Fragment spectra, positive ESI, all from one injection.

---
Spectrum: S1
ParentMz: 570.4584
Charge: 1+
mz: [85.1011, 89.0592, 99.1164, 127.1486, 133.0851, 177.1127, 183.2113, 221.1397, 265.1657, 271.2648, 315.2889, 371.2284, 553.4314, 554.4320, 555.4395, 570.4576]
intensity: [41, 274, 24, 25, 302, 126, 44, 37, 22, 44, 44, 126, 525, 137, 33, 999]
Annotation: C29H64NO9+; most likely C29H60O9 as [M+NH4]+. No structure assigned. Likely class: Organooxygen compounds. Retention time: 6.8 min.
Peak assignments: 570.4576: precursor; 553.4314: C29H61O9+ (loss of NH3); 371.2284: C16H35O9+ (loss of C13H29N); 183.2113: C13H27+; 177.1127: C8H17O4+; 133.0851: C6H13O3+; 127.1486: C9H19+; 99.1164: C7H15+; 89.0592: C4H9O2+; 85.1011: C6H13+
Ranked candidates for C29H60O9 [M+NH4]+: CCCCCCCCCCCCCOCCOCCOCCOCCOCCOCCOCCOCCO 0.33; CC(C)CCCCCCCCCCOCCOCCOCCOCCOCCOCCOCCOCCO 0.07; other 0.60

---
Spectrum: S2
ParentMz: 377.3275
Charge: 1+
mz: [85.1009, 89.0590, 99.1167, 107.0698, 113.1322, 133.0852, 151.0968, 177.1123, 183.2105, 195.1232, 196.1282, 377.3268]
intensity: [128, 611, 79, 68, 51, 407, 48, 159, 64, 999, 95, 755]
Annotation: Composition C21H45O5+; not identified further. Likely class: Organooxygen compounds. Retention time: 6.8 min.
Peak assignments: 377.3268: precursor; 195.1232: C8H19O5+ (loss of C13H26); 183.2105: C13H27+ (loss of C8H18O5); 151.0968: C6H15O4+; 113.1322: C8H17+; 107.0698: C4H11O3+; 99.1167: C7H15+; 85.1009: C6H13+

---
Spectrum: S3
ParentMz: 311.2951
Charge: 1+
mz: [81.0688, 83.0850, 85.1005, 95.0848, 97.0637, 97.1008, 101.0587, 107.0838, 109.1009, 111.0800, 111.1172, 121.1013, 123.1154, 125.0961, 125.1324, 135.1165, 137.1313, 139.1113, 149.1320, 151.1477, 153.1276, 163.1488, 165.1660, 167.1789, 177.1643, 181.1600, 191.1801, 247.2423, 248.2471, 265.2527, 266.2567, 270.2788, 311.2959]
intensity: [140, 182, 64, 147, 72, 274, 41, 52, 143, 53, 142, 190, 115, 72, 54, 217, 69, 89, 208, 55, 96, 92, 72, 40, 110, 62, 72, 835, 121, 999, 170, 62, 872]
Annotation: Composition C20H39O2+; not identified further. Likely class: Fatty Acyls. Possibly formed in the source. Retention time: 7.6 min.
Peak assignments: 311.2959: precursor; 265.2527: C18H33O+ (loss of C2H6O); 247.2423: C18H31+ (loss of C2H8O2); 167.1789: C12H23+ (loss of C8H16O2); 163.1488: C12H19+ (loss of C8H20O2); 153.1276: C10H17O+ (loss of C10H22O); 151.1477: C11H19+ (loss of C9H20O2); 149.1320: C11H17+ (loss of C9H22O2); 139.1113: C9H15O+ (loss of C11H24O); 135.1165: C10H15+ (loss of C10H24O2); 125.1324: C9H17+ (loss of C11H22O2); 125.0961: C8H13O+ (loss of C12H26O); 121.1013: C9H13+ (loss of C11H26O2); 111.1172: C8H15+; 111.0800: C7H11O+; 109.1009: C8H13+; 101.0587: C5H9O2+; 97.1008: C7H13+; 95.0848: C7H11+; 85.1005: C6H13+; 83.0850: C6H11+; 81.0688: C6H9+

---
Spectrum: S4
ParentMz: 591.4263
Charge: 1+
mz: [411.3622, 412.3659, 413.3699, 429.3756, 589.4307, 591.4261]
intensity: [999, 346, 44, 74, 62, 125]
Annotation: C35H59O7+; most likely C35H58O7 as [M+H]+. No structure assigned. Retention time: 7.1 min.
Peak assignments: 591.4261: precursor; 411.3622: C29H47O+ (loss of C6H12O6)
Ranked candidates for C35H58O7 [M+H]+: CCC(CCC(C)C1CCC2C3C(=O)C=C4CC(OC5OC(CO)C(O)C(O)C5O)CCC4(C)C3CCC12C)C(C)C 0.47; other 0.53

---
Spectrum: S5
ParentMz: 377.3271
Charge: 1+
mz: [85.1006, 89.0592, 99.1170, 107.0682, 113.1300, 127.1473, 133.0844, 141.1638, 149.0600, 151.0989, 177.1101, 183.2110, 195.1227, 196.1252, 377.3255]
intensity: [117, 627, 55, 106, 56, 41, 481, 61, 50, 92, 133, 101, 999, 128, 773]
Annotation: C21H45O5+; most likely C21H44O5 as [M+H]+. No structure assigned. Likely class: Organooxygen compounds. Retention time: 6.7 min.
Peak assignments: 377.3255: precursor; 195.1227: C8H19O5+ (loss of C13H26); 183.2110: C13H27+ (loss of C8H18O5); 141.1638: C10H21+; 127.1473: C9H19+; 99.1170: C7H15+; 85.1006: C6H13+
Ranked candidates for C21H44O5 [M+H]+: 2-[2-[2-(2-tridecoxyethoxy)ethoxy]ethoxy]ethanol, CCCCCCCCCCCCCOCCOCCOCCOCCO 0.43; 2-[2-[2-[2-(11-methyldodecoxy)ethoxy]ethoxy]ethoxy]ethanol, CC(C)CCCCCCCCCCOCCOCCOCCOCCO 0.05; other 0.52

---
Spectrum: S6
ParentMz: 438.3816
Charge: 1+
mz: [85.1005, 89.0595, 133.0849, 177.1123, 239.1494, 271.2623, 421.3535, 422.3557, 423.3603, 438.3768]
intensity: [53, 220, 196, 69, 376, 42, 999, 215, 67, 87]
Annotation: C23H52NO6+; most likely C23H48O6 as [M+NH4]+. No structure assigned. Likely class: Organooxygen compounds. Retention time: 6.8 min.
Peak assignments: 438.3768: precursor; 421.3535: C23H49O6+ (loss of NH3); 239.1494: C10H23O6+ (loss of C13H29N); 85.1005: C6H13+
Ranked candidates for C23H48O6 [M+NH4]+: 2-[2-[2-[2-(2-tridecoxyethoxy)ethoxy]ethoxy]ethoxy]ethanol, CCCCCCCCCCCCCOCCOCCOCCOCCOCCO 0.37; CCCCCCCCCCC(C)COCCOCCOCCOCCOCCO (in silico) 0.03; other 0.60

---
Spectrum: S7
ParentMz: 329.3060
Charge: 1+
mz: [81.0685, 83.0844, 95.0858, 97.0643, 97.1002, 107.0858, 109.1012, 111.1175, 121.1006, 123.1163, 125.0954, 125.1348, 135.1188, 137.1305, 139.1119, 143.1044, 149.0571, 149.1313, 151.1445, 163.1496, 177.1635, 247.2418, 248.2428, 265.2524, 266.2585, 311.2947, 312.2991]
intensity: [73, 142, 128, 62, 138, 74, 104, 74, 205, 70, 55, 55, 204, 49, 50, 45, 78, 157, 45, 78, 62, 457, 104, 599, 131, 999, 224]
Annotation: C20H41O3+; most likely C20H40O3 as [M+H]+. No structure assigned. Likely class: Fatty Acyls. Retention time: 7.6 min.
Peak assignments: 311.2947: C20H39O2+ (loss of H2O); 265.2524: C18H33O+ (loss of C2H8O2); 247.2418: C18H31+ (loss of C2H10O3); 177.1635: C13H21+ (loss of C7H20O3); 139.1119: C9H15O+ (loss of C11H26O2); 125.0954: C8H13O+; 123.1163: C9H15+; 121.1006: C9H13+; 111.1175: C8H15+; 109.1012: C8H13+; 107.0858: C8H11+; 97.1002: C7H13+; 97.0643: C6H9O+; 95.0858: C7H11+
Ranked candidates for C20H40O3 [M+H]+: ethyl 12-hydroxyoctadecanoate, CCCCCCC(O)CCCCCCCCCCC(=O)OCC 0.09; ethyl 10-hydroxyoctadecanoate, CCCCCCCCC(O)CCCCCCCCC(=O)OCC 0.07; ethyl 9-hydroxyoctadecanoate, CCCCCCCCCC(O)CCCCCCCC(=O)OCC 0.06; other 0.78

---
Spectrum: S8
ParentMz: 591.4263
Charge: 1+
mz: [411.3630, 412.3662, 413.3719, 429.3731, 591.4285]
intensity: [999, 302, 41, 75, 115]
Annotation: C35H59O7+; most likely C35H58O7 as [M+H]+. No structure assigned. Retention time: 7.1 min.
Peak assignments: 591.4285: precursor; 429.3731: C29H49O2+ (loss of C6H10O5); 411.3630: C29H47O+ (loss of C6H12O6)
Ranked candidates for C35H58O7 [M+H]+: CCC(CCC(C)C1CCC2C3C(=O)C=C4CC(OC5OC(CO)C(O)C(O)C5O)CCC4(C)C3CCC12C)C(C)C 0.47; other 0.53

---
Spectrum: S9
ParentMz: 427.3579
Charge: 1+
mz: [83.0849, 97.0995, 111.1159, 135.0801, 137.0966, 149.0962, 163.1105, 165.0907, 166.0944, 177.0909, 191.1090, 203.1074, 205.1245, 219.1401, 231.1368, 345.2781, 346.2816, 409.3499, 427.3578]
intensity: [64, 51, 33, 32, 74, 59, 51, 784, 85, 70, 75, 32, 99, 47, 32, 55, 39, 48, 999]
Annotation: Composition C29H47O2+; not identified further. Likely class: Prenol lipids. Retention time: 7.4 min.
Peak assignments: 345.2781: C23H37O2+ (loss of C6H10); 231.1368: C15H19O2+ (loss of C14H28); 203.1074: C13H15O2+; 177.0909: C11H13O2+; 165.0907: C10H13O2+; 149.0962: C10H13O+; 137.0966: C9H13O+; 135.0801: C9H11O+; 111.1159: C8H15+; 83.0849: C6H11+
Ranked candidates for C29H46O2 [M+H]+: CC(C)=CCCC(C)=CCCC(C)CCCC1(C)CCc2c(C)c(O)c(C)c(C)c2O1 0.47; other 0.53

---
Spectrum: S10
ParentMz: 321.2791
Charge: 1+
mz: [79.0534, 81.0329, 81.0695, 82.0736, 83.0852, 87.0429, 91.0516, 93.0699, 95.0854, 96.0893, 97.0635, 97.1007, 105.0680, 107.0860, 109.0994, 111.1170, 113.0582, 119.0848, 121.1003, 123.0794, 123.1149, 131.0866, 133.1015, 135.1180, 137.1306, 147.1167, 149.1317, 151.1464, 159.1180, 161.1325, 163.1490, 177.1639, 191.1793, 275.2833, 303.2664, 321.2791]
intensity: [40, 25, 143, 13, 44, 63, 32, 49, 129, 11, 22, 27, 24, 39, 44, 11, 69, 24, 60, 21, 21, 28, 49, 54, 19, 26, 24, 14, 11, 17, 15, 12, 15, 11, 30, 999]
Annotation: Composition C21H37O2+; not identified further. Retention time: 6.7 min.
Peak assignments: 321.2791: precursor; 191.1793: C14H23+ (loss of C7H14O2); 177.1639: C13H21+ (loss of C8H16O2); 163.1490: C12H19+ (loss of C9H18O2); 161.1325: C12H17+ (loss of C9H20O2); 149.1317: C11H17+ (loss of C10H20O2); 147.1167: C11H15+ (loss of C10H22O2); 133.1015: C10H13+ (loss of C11H24O2); 123.0794: C8H11O+ (loss of C13H26O); 121.1003: C9H13+; 119.0848: C9H11+; 111.1170: C8H15+; 107.0860: C8H11+; 97.1007: C7H13+; 95.0854: C7H11+; 93.0699: C7H9+; 83.0852: C6H11+; 81.0695: C6H9+; 81.0329: C5H5O+; 79.0534: C6H7+

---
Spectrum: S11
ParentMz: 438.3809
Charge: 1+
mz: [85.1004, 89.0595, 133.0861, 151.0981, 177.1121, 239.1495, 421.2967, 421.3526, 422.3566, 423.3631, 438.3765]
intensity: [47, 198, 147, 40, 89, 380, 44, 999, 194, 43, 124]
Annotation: C23H52NO6+; most likely C23H48O6 as [M+NH4]+. No structure assigned. Likely class: Organooxygen compounds. Retention time: 6.8 min.
Peak assignments: 438.3765: precursor; 421.3526: C23H49O6+ (loss of NH3); 239.1495: C10H23O6+ (loss of C13H29N); 85.1004: C6H13+
Ranked candidates for C23H48O6 [M+NH4]+: 2-[2-[2-[2-(2-tridecoxyethoxy)ethoxy]ethoxy]ethoxy]ethanol, CCCCCCCCCCCCCOCCOCCOCCOCCOCCO 0.37; CCCCCCCCCCC(C)COCCOCCOCCOCCOCCO (in silico) 0.03; other 0.60

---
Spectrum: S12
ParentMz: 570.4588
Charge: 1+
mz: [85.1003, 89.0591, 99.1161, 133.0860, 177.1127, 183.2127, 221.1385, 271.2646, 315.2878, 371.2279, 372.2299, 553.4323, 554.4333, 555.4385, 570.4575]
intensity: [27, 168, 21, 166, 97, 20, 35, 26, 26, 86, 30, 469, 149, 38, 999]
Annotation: C29H64NO9+; most likely C29H60O9 as [M+NH4]+. No structure assigned. Likely class: Organooxygen compounds. Retention time: 6.8 min.
Peak assignments: 570.4575: precursor; 553.4323: C29H61O9+ (loss of NH3); 371.2279: C16H35O9+ (loss of C13H29N); 221.1385: C10H21O5+; 177.1127: C8H17O4+; 133.0860: C6H13O3+; 99.1161: C7H15+; 89.0591: C4H9O2+; 85.1003: C6H13+
Ranked candidates for C29H60O9 [M+NH4]+: CCCCCCCCCCCCCOCCOCCOCCOCCOCCOCCOCCOCCO 0.33; CC(C)CCCCCCCCCCOCCOCCOCCOCCOCCOCCOCCOCCO 0.07; other 0.60

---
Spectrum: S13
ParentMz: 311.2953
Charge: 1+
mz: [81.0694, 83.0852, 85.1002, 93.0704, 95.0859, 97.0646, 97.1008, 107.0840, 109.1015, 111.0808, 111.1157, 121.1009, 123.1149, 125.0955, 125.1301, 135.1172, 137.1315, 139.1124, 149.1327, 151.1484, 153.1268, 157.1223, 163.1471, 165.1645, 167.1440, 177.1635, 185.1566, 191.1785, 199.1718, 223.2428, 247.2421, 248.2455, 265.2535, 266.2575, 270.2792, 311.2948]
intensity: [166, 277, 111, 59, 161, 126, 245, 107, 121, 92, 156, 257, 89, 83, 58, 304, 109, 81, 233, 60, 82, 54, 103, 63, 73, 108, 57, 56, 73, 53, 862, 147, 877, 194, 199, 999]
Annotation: Composition C20H39O2+; not identified further. Likely class: Fatty Acyls. Possibly formed in the source. Retention time: 7.6 min.
Peak assignments: 311.2948: precursor; 265.2535: C18H33O+ (loss of C2H6O); 247.2421: C18H31+ (loss of C2H8O2); 223.2428: C16H31+ (loss of C4H8O2); 165.1645: C12H21+ (loss of C8H18O2); 163.1471: C12H19+ (loss of C8H20O2); 157.1223: C9H17O2+ (loss of C11H22); 153.1268: C10H17O+ (loss of C10H22O); 151.1484: C11H19+ (loss of C9H20O2); 149.1327: C11H17+ (loss of C9H22O2); 139.1124: C9H15O+ (loss of C11H24O); 137.1315: C10H17+ (loss of C10H22O2); 135.1172: C10H15+ (loss of C10H24O2); 125.0955: C8H13O+ (loss of C12H26O); 121.1009: C9H13+ (loss of C11H26O2); 111.0808: C7H11O+; 109.1015: C8H13+; 97.1008: C7H13+; 97.0646: C6H9O+; 95.0859: C7H11+; 93.0704: C7H9+; 85.1002: C6H13+; 83.0852: C6H11+; 81.0694: C6H9+

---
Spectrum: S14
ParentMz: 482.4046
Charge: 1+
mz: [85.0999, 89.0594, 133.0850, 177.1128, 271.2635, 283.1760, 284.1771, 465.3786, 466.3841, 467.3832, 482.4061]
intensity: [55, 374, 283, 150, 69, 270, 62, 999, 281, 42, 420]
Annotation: C25H56NO7+; most likely C25H52O7 as [M+NH4]+. No structure assigned. Likely class: Organooxygen compounds. Retention time: 6.8 min.
Peak assignments: 482.4061: precursor; 465.3786: C25H53O7+ (loss of NH3); 283.1760: C12H27O7+ (loss of C13H29N)
Ranked candidates for C25H52O7 [M+NH4]+: CCCCCCCCCCCCCOCCOCCOCCOCCOCCOCCO 0.33; CC(C)CCCCCCCCCCOCCOCCOCCOCCOCCOCCO 0.15; other 0.52

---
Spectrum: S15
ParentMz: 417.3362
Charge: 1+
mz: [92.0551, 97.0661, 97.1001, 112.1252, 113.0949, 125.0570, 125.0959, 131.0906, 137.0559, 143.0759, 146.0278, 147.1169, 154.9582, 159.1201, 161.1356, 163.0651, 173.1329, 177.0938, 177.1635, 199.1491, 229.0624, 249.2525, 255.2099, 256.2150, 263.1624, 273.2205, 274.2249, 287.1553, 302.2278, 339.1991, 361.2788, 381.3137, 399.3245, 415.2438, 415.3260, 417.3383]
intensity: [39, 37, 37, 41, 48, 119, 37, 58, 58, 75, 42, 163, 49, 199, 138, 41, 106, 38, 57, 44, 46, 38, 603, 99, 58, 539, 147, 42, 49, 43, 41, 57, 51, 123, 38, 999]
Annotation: Composition C27H45O3+; not identified further. Retention time: 7.6 min.
Peak assignments: 417.3383: precursor; 399.3245: C27H43O2+ (loss of H2O); 381.3137: C27H41O+ (loss of 2 H2O); 273.2205: C19H29O+ (loss of C8H16O2); 255.2099: C19H27+ (loss of C8H18O3); 177.1635: C13H21+; 173.1329: C13H17+; 147.1169: C11H15+; 125.0959: C8H13O+; 97.1001: C7H13+
Ranked candidates for C27H44O3 [M+H]+: Tigogenin, CC1CCC2(OC1)OC1CC3C4CCC5CC(O)CCC5(C)C4CCC3(C)C1C2C 0.26; CC1CCC2(OC1)OC1CC3C4CCC5CCC(O)CC5(C)C4CCC3(C)C1C2C 0.12; CC1=C(CCC(C)CO)OC2CC3C4CCC5CC(O)CCC5(C)C4CCC3(C)C12 0.09; CC1COC2(CC3C(CC4C5CCC6CC(O)CCC6(C)C5CCC34C)O2)C(C)C1 0.05; CC1CCC2(OC1)OC1CC3C4CCC5CCCCC5(C)C4CC(O)C3(C)C1C2C 0.04; other 0.44

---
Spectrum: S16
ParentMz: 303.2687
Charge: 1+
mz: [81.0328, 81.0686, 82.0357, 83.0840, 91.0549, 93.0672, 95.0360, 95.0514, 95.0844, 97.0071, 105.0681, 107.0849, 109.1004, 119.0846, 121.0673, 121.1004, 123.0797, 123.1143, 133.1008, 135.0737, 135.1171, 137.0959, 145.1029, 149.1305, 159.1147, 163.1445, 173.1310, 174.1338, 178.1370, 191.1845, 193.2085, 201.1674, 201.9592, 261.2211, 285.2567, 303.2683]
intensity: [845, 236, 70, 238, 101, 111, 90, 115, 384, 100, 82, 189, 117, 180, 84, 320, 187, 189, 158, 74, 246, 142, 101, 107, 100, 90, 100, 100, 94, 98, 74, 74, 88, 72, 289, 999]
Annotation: Composition C21H35O+; not identified further. Retention time: 7.3 min.
Peak assignments: 303.2683: precursor; 285.2567: C21H33+ (loss of H2O); 261.2211: C18H29O+ (loss of C3H6); 137.0959: C9H13O+ (loss of C12H22); 135.1171: C10H15+ (loss of C11H20O); 133.1008: C10H13+ (loss of C11H22O); 123.0797: C8H11O+ (loss of C13H24); 121.1004: C9H13+ (loss of C12H22O); 119.0846: C9H11+ (loss of C12H24O); 109.1004: C8H13+ (loss of C13H22O); 107.0849: C8H11+ (loss of C13H24O); 91.0549: C7H7+; 81.0328: C5H5O+

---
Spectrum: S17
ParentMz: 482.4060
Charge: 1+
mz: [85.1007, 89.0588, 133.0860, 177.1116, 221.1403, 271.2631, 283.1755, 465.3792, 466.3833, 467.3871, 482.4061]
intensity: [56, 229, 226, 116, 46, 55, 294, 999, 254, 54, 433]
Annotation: C25H56NO7+; most likely C25H52O7 as [M+NH4]+. No structure assigned. Likely class: Organooxygen compounds. Retention time: 6.8 min.
Peak assignments: 482.4061: precursor; 465.3792: C25H53O7+ (loss of NH3); 283.1755: C12H27O7+ (loss of C13H29N); 85.1007: C6H13+
Ranked candidates for C25H52O7 [M+NH4]+: CCCCCCCCCCCCCOCCOCCOCCOCCOCCOCCO 0.33; CC(C)CCCCCCCCCCOCCOCCOCCOCCOCCOCCO 0.15; other 0.52

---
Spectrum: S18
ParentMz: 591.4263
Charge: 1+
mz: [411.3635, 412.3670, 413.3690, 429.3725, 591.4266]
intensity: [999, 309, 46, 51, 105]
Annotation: C35H59O7+; most likely C35H58O7 as [M+H]+. No structure assigned. Retention time: 7.2 min.
Peak assignments: 429.3725: C29H49O2+ (loss of C6H10O5); 411.3635: C29H47O+ (loss of C6H12O6)
Ranked candidates for C35H58O7 [M+H]+: CCC(CCC(C)C1CCC2C3C(=O)C=C4CC(OC5OC(CO)C(O)C(O)C5O)CCC4(C)C3CCC12C)C(C)C 0.47; other 0.53

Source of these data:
Organism or sample type: Homo sapiens
MS platform: maXis
Study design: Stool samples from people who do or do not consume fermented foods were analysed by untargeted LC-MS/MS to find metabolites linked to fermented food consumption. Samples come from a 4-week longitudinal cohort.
Material: feces
Dataset: Danone fermentation study
